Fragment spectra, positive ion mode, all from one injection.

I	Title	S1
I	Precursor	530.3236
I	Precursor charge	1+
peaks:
512.3174 (4)
487.2491 (19)
441.2361 (6)
389.3036 (100) <C25H41O3+>
367.2873 (8)
358.3161 (1)
341.3159 (1)
164.0052 (4)
133.0998 (2)
120.9674 (2)
83.0832 (1)
ID: [M+H]+ of LPE 22:4, C27H48NO7P (rule-based lipid annotation). RT = 1.8 min

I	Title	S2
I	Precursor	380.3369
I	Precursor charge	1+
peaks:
380.3397 (23) <precursor>
363.3094 (79) <C20H43O5+ (NH3 lost)>
363.2552 (3)
362.2994 (4)
338.9666 (6)
320.1972 (13)
319.1893 (5)
279.1622 (3)
251.0838 (3)
251.0465 (30)
233.0711 (4)
205.0810 (3)
195.1230 (13) <C8H19O5+>
149.0235 (4)
133.0859 (5)
102.1279 (100)
89.0592 (5)
60.0835 (3)
ID: Composition C20H46NO5+; not identified further. Likely class: Organooxygen compounds. (p = 0.99). RT = 1.9 min

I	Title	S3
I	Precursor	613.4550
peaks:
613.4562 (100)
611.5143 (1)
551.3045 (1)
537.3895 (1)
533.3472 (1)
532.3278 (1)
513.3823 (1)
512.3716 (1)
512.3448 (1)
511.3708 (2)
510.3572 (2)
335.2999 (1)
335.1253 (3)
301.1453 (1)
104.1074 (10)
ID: Unassigned. RT = 2.0 min

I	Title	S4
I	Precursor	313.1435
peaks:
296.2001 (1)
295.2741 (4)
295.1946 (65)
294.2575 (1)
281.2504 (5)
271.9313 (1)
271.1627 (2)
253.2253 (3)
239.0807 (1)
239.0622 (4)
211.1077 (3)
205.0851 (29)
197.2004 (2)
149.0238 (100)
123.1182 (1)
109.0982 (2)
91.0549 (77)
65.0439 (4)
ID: Unassigned. RT = 2.3 min

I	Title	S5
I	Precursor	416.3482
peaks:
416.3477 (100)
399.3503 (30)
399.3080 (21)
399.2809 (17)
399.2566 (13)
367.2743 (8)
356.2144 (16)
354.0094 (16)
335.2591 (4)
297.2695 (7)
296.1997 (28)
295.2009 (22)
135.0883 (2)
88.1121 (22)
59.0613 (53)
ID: Unknown. RT = 2.3 min

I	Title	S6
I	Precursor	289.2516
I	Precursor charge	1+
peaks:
289.2538 (39) <precursor>
231.2003 (3)
216.1577 (3)
205.1574 (18) <C14H21O+ (C6H12 lost)>
191.1446 (7)
177.1225 (3)
163.1104 (100) <C11H15O+>
149.0925 (9)
135.0803 (65) <C9H11O+>
123.1150 (2)
121.0704 (2)
121.0618 (6)
119.0929 (2)
107.0496 (25) <C7H7O+>
83.0837 (3)
79.0491 (1)
57.0724 (3)
ID: Composition C20H33O+; not identified further. (p = 0.99). RT = 2.6 min

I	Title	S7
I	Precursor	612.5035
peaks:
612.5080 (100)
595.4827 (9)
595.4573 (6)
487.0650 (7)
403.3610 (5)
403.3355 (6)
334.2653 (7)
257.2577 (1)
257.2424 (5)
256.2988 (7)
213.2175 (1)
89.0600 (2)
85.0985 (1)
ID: No confident match or formula. RT = 2.8 min

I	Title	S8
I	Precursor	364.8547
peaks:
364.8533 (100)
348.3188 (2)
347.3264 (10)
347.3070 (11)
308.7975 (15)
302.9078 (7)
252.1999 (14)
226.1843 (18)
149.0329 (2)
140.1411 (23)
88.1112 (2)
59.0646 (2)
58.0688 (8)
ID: Not annotated. RT = 2.8 min

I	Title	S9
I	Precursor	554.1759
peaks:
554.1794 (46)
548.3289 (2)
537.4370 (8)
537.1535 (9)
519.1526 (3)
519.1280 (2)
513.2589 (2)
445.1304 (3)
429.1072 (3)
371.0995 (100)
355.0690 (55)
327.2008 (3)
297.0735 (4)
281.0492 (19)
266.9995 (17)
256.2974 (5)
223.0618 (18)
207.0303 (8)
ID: Unassigned. RT = 2.9 min

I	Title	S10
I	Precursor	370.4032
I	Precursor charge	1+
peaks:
370.4025 (100) <precursor>
353.3407 (16)
353.3112 (1)
353.2951 (1)
353.2563 (2)
352.3923 (41) <C24H50N+ (H2O lost)>
335.2971 (1)
335.1663 (1)
311.3042 (1)
311.2887 (1)
310.1956 (1)
302.1497 (1)
270.3174 (5)
109.0989 (1)
88.1138 (6)
83.0851 (2) <C6H11+>
59.0617 (1)
55.0542 (1)
ID: Ion C24H52NO+, likely [M+H]+ of C24H51NO; structure open. (p = 0.94). RT = 3.0 min

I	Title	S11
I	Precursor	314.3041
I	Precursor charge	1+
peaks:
314.3064 (100) <precursor>
297.2804 (4)
297.2597 (3)
297.2408 (5)
297.1762 (2)
296.3353 (13)
296.2920 (25)
279.2386 (9)
278.2849 (5) <C19H36N+ (2 H2O lost)>
267.2665 (78) <C18H35O+ (CH5NO lost)>
150.0235 (2)
149.0250 (8)
111.1183 (3)
97.1035 (2)
92.0585 (5)
91.0536 (5) <C7H7+>
69.0700 (2)
58.0679 (3)
ID: Composition C19H40NO2+; not identified further. (p = 0.93). RT = 3.1 min

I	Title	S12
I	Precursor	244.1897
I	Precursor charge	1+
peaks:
244.1916 (100) <precursor>
227.2019 (5)
227.1644 (62) <C13H23O3+ (NH3 lost)>
226.1784 (18) <C13H24NO2+ (H2O lost)>
209.1546 (5)
208.1629 (7)
181.1578 (31) <C12H21O+ (CH5NO2 lost)>
180.1768 (6)
163.1497 (33)
121.1005 (19) <C9H13+>
111.1173 (4) <C8H15+>
111.0763 (6)
107.0867 (5)
97.1027 (11)
83.0863 (17) <C6H11+>
81.0706 (4) <C6H9+>
79.0573 (6)
55.0556 (7)
ID: Composition C13H26NO3+; not identified further. (p = 1.00). RT = 3.3 min.
Ranked candidates for C13H25NO3 [M+H]+: 13-amino-13-oxotridecanoic acid, NC(=O)CCCCCCCCCCCC(=O)O (in silico) (0.11) | none of these (0.89)

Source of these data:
Sample origin: Mus musculus
Strain: C57BL/6
Treatment: high-fat diet
Material: dorsal root ganglia
Time: 16 weeks of age
Data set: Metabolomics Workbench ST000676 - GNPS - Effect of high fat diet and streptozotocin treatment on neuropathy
